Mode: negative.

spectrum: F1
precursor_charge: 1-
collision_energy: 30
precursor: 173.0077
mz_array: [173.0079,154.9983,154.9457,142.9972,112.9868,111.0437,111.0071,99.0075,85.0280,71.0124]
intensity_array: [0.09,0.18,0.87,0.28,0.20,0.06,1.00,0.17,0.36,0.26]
Composition C6H5O6-; not identified further. May be an in-source fragment. Eluted at 8.1 min.

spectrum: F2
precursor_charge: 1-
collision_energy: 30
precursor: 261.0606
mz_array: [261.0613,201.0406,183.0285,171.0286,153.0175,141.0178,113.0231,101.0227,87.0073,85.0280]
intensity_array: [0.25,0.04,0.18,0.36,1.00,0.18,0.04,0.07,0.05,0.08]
Main product ions: 171.0286 C7H7O5-, 153.0175 C7H5O4-. C10H13O8-; most likely C10H14O8 as [M-H]-. No structure assigned. Eluted at 8.1 min.

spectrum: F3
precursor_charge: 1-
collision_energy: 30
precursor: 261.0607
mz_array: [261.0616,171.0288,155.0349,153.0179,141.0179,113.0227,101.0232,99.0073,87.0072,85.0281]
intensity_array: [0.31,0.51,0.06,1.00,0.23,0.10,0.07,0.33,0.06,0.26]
C10H13O8-; most likely C10H14O8 as [M-H]-. No structure assigned. Eluted at 8.2 min.

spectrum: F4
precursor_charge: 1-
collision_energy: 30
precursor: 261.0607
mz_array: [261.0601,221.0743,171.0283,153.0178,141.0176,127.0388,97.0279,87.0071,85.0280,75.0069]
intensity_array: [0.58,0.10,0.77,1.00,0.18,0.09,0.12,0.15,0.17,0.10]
Fragments: 171.0283 C7H7O5-, 153.0178 C7H5O4-, 141.0176 C6H5O4-, 97.0279 C5H5O2-, 87.0071 C3H3O3-, 85.0280 C4H5O2-. C10H13O8-; most likely C10H14O8 as [M-H]-. No structure assigned. Eluted at 8.4 min.

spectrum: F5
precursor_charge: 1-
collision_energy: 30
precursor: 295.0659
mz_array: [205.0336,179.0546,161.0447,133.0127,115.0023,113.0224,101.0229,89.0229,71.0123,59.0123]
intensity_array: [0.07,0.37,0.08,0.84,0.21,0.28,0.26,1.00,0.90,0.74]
Composition C10H15O10-; not identified further. Eluted at 8.5 min.

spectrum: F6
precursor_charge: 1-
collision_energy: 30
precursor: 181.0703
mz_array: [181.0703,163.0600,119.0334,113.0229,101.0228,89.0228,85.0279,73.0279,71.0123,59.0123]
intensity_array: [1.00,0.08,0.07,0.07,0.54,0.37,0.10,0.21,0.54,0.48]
[M-H]- of C6H14O6. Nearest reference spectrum Mannitol, OCC(O)C(O)C(O)C(O)CO; the fit is partial, so an isomer is as likely. Belongs to Organic oxygen compounds > Organooxygen compounds. Eluted at 8.2 min.

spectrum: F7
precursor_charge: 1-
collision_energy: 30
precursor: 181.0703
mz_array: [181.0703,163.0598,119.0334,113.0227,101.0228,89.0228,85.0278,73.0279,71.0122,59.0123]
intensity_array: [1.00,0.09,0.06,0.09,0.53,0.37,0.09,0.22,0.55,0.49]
Peaks explained: 101.0228 C4H5O3-, 71.0122 C3H3O2-, 59.0123 C2H3O2-. [M-H]- of C6H14O6. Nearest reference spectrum Mannitol, OCC(O)C(O)C(O)C(O)CO; the fit is partial, so an isomer is as likely. Eluted at 8.1 min.

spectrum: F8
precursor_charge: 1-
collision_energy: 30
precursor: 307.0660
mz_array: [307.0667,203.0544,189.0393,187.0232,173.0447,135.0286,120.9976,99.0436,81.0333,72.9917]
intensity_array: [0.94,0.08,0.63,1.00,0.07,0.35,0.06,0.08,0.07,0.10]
Composition C11H15O10-; not identified further. This ion alone may not settle the call. Eluted at 8.3 min.

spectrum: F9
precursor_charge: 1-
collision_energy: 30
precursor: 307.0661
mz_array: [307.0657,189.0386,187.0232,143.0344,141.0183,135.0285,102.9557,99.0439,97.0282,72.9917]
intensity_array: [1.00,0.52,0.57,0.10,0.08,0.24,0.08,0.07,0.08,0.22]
Composition C11H15O10-; not identified further. This ion alone may not settle the call. Eluted at 8.1 min.

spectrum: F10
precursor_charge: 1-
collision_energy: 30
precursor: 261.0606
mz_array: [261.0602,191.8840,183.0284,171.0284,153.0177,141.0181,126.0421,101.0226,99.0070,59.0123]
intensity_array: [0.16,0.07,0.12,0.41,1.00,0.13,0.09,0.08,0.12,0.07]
Assigned ions: 171.0284 C7H7O5-, 153.0177 C7H5O4-. C10H13O8-; most likely C10H14O8 as [M-H]-. No structure assigned. Eluted at 8.4 min.

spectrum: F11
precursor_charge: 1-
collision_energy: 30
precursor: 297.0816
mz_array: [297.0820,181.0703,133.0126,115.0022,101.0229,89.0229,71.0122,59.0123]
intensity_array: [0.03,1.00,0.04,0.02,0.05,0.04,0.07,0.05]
Composition C10H17O10-; not identified further. Eluted at 8.3 min.

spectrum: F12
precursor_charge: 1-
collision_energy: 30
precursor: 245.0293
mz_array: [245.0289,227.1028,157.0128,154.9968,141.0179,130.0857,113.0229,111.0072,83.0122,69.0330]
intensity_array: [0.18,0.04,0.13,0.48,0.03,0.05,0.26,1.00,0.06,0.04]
Tentative composition C9H9O8-. Eluted at 8.2 min.

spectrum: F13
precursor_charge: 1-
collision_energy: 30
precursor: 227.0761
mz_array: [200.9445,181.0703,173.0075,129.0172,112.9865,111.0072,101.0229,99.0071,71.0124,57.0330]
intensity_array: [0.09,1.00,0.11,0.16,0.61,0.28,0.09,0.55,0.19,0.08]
Composition C7H15O8-; not identified further. Eluted at 8.2 min.

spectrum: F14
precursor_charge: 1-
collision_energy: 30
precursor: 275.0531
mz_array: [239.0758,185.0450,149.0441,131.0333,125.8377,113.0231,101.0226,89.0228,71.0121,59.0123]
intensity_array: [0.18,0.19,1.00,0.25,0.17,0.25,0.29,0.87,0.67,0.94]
Tentative composition C8H16ClO8-. Eluted at 8.3 min.
Chance of each structure for C8H16O8 [M+Cl]-: OCC(O)C(O)C1OC(O)(CO)C(O)C1O: 30% | OCC(O)C1OC(O)C(O)(CO)C(O)C1O: 4% | glycero-galacto-Octulose, OCC(O)C1OC(O)(CO)C(O)C(O)C1O: 3% | not listed: 63%

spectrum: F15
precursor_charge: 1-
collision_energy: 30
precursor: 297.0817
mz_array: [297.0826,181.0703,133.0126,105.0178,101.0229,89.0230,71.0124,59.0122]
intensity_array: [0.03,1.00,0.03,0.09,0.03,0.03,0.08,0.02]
Peaks explained: 181.0703 C6H13O6-, 105.0178 C3H5O4-, 71.0124 C3H3O2-. Composition C10H17O10-; not identified further. Eluted at 8.4 min.

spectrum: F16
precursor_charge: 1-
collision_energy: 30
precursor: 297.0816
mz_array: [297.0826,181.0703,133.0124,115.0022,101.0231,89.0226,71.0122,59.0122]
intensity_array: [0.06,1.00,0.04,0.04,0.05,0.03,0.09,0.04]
C10H17O10-; most likely C10H18O10 as [M-H]-. No structure assigned. Eluted at 8.4 min.
Chance of each structure for C10H18O10 [M-H]-: O=C(O)CC(OCC(O)C(O)C(O)C(O)CO)C(=O)O: 25% | O=C(O)CC(O)C(=O)OCC(O)C(O)C(O)C(O)CO: 22% | O=C(CC(O)C(=O)O)OCC(O)C(O)C(O)C(O)CO: 11% | not listed: 42%

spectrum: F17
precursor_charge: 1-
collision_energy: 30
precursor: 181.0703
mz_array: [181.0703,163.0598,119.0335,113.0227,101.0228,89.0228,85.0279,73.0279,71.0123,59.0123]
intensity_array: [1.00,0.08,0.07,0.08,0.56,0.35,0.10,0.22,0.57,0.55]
[M-H]- of C6H14O6. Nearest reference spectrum Mannitol, C(O)(CO)C(O)C(O)C(O)CO; the fit is partial, so an isomer is as likely. (Organooxygen compounds). Eluted at 8.1 min.

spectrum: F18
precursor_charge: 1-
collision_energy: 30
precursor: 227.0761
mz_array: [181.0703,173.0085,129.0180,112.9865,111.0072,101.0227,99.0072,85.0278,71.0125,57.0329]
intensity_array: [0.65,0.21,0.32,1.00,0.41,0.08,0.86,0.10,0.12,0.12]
Composition C7H15O8-; not identified further. Eluted at 8.1 min.

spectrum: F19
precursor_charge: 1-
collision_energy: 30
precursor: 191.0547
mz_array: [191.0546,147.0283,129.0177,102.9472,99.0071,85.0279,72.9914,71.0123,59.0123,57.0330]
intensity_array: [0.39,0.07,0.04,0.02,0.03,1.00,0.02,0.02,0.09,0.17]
C7H12O6, [M-H]-: Quinic acid or an isomer (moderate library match). O=C(O)C1(O)CC(O)C(O)C(O)C1. Compound class: Organooxygen compounds. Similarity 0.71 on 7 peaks. Eluted at 8.3 min.

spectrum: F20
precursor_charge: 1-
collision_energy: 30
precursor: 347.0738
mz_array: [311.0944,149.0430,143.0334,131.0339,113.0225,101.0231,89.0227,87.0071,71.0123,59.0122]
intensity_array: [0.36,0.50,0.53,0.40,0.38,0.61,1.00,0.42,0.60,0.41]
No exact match. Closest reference: Palatinose, OCC1OC(OCC2OC(O)(CO)C(O)C2O)C(O)C(O)C1O ([M+Cl]- 377.0856), shifted by -30.0106 (-CH2O). That gives C11H20O10 ([M+Cl]-). Treat the relationship as a lead only. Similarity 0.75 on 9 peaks. Eluted at 8.3 min.

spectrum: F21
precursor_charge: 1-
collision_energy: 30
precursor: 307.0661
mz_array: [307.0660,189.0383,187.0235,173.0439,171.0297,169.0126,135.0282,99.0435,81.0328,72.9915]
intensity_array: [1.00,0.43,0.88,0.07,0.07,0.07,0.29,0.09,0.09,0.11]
Composition C11H15O10-; not identified further. This ion alone may not settle the call. Eluted at 8.4 min.

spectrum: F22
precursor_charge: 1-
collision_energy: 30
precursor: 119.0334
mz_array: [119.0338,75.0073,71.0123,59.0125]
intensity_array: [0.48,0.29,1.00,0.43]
Composition C4H7O4-; not identified further. Eluted at 8.1 min.

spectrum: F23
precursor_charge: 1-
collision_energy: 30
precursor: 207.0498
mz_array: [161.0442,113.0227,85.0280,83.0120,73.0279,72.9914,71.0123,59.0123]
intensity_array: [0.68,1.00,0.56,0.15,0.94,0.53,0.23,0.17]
Assigned ions: 161.0442 C6H9O5-, 113.0227 C5H5O3-, 73.0279 C3H5O2-. Composition C7H11O7-; not identified further. Eluted at 8.5 min.

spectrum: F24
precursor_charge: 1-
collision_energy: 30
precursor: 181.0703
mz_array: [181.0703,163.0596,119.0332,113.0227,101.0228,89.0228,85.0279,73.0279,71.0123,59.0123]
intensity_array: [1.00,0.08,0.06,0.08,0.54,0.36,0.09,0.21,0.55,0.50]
Formula C6H14O6, ion [M-H]-. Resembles Mannitol (OCC(O)C(O)C(O)C(O)CO) but not peak for peak; possibly an isomer. Belongs to Organooxygen compounds. Eluted at 8.3 min.

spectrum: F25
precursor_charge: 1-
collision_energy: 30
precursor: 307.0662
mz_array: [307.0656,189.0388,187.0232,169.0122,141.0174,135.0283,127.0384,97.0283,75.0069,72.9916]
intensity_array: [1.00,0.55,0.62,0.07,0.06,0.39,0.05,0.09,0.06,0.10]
Composition C11H15O10-; not identified further. This ion alone may not settle the call. Eluted at 8.3 min.

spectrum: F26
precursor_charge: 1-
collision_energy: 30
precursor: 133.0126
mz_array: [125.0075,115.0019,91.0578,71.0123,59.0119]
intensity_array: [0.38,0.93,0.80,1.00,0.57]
Composition C4H5O5-; not identified further. Eluted at 8.2 min.

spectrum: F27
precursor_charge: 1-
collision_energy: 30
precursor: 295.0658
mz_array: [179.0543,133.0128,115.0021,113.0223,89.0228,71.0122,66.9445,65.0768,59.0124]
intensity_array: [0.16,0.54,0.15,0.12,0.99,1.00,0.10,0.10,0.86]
Main product ions: 179.0543 C6H11O6-, 133.0128 C4H5O5-, 115.0021 C4H3O4-, 89.0228 C3H5O3-, 71.0122 C3H3O2-, 59.0124 C2H3O2-. C10H15O10-; most likely C10H16O10 as [M-H]-. No structure assigned. Eluted at 8.0 min.
Chance of each structure for C10H16O10 [M-H]-: Malic acid-1-O-glucopyranoside, O=C(O)CC(OC1OC(CO)C(O)C(O)C1O)C(=O)O: 11% | O=C(O)CC(O)C(=O)OCC1(O)OC(CO)C(O)C1O (in silico): 7% | O=C(O)CC(O)C(=O)OCC1OC(O)C(O)C(O)C1O: 7% | O=CC(OC(=O)C(O)CC(=O)O)C(O)C(O)C(O)CO: 5% | not listed: 70%

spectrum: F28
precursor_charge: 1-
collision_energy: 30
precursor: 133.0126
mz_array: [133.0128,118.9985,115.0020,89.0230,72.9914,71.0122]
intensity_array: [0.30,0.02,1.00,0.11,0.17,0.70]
Fragment formulas: 115.0020 C4H3O4-, 89.0230 C3H5O3-, 72.9914 C2HO3-, 71.0122 C3H3O2-. Composition C4H5O5-; not identified further. Eluted at 8.5 min.

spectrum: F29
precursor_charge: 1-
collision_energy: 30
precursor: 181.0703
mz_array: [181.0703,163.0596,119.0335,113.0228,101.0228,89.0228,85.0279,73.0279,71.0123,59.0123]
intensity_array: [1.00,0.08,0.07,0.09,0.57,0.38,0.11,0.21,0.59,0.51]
Fragments: 101.0228 C4H5O3-, 71.0123 C3H3O2-, 59.0123 C2H3O2-. [M-H]- of C6H14O6. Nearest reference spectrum Mannitol, C(O)C(O)C(O)C(O)C(O)CO; the fit is partial, so an isomer is as likely. Eluted at 8.3 min.

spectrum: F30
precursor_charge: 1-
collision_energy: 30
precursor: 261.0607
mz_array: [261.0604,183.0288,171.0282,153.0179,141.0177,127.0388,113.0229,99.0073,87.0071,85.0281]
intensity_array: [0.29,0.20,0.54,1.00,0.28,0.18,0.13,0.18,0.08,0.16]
C10H13O8-; most likely C10H14O8 as [M-H]-. No structure assigned. Eluted at 8.3 min.

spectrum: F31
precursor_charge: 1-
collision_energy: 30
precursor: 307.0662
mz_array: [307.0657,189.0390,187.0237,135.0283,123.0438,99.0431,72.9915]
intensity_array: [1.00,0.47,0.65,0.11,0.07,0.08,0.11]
Composition C11H15O10-; not identified further. This ion alone may not settle the call. Eluted at 8.4 min.

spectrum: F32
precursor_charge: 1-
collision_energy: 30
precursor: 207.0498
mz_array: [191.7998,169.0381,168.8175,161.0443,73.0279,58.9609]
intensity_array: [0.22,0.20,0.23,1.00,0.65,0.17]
Composition C7H11O7-; not identified further. Eluted at 8.4 min.

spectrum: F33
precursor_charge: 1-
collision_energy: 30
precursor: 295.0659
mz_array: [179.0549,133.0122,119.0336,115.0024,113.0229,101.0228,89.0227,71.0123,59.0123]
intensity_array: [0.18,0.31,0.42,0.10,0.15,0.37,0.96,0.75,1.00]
Assigned ions: 89.0227 C3H5O3-, 59.0123 C2H3O2-. C10H15O10-; most likely C10H16O10 as [M-H]-. No structure assigned. Eluted at 8.4 min.
Chance of each structure for C10H16O10 [M-H]-: Malic acid-1-O-glucopyranoside, O=C(O)CC(OC1OC(CO)C(O)C(O)C1O)C(=O)O: 11% | O=C(O)CC(O)C(=O)OCC1(O)OC(CO)C(O)C1O (in silico): 7% | O=C(O)CC(O)C(=O)OCC1OC(O)C(O)C(O)C1O: 7% | O=CC(OC(=O)C(O)CC(=O)O)C(O)C(O)C(O)CO: 5% | not listed: 70%

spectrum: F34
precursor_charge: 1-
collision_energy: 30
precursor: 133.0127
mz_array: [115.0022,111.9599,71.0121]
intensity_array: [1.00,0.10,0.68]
Composition C4H5O5-; not identified further. Eluted at 8.4 min.

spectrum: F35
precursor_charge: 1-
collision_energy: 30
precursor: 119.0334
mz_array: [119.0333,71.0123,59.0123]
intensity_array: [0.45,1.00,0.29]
Composition C4H7O4-; not identified further. Eluted at 8.3 min.

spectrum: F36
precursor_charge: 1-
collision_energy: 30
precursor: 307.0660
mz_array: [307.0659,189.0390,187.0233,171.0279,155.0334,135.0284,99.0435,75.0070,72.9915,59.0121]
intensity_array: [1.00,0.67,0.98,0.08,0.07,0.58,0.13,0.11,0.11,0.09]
Composition C11H15O10-; not identified further. This ion alone may not settle the call. Eluted at 8.1 min.

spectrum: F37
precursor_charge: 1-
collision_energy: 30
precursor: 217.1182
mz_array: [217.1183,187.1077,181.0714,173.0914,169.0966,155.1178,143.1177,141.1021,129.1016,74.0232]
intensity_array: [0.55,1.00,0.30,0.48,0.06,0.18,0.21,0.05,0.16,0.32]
C9H17N2O4-; most likely C9H18N2O4 as [M-H]-. No structure assigned. Likely class: Carboxylic acids and derivatives. Eluted at 8.1 min.
Chance of each structure for C9H18N2O4 [M-H]-: Leu-Ser, CC(C)CC(N)C(=O)NC(CO)C(=O)O: 16% | isoleucylserine, CCC(C)C(N)C(=O)NC(CO)C(=O)O: 11% | not listed: 73%

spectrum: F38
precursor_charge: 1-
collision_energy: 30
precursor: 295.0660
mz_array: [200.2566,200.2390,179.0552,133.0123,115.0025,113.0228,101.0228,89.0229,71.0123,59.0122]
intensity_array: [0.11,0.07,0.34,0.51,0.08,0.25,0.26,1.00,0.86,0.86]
C10H15O10-; most likely C10H16O10 as [M-H]-. No structure assigned. Eluted at 8.2 min.
Chance of each structure for C10H16O10 [M-H]-: Malic acid-1-O-glucopyranoside, O=C(O)CC(OC1OC(CO)C(O)C(O)C1O)C(=O)O: 11% | O=C(O)CC(O)C(=O)OCC1(O)OC(CO)C(O)C1O (in silico): 7% | O=C(O)CC(O)C(=O)OCC1OC(O)C(O)C(O)C1O: 7% | O=CC(OC(=O)C(O)CC(=O)O)C(O)C(O)C(O)CO: 5% | not listed: 70%

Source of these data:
Organism or sample type: Homo sapiens
MS platform: Thermo Q Exactive Plus Orbitrap
Method: HILIC, negative mode
Material: jejunum lumen supernatant
Time: time point 5
Sample metadata: factor: Time point 5
Dataset: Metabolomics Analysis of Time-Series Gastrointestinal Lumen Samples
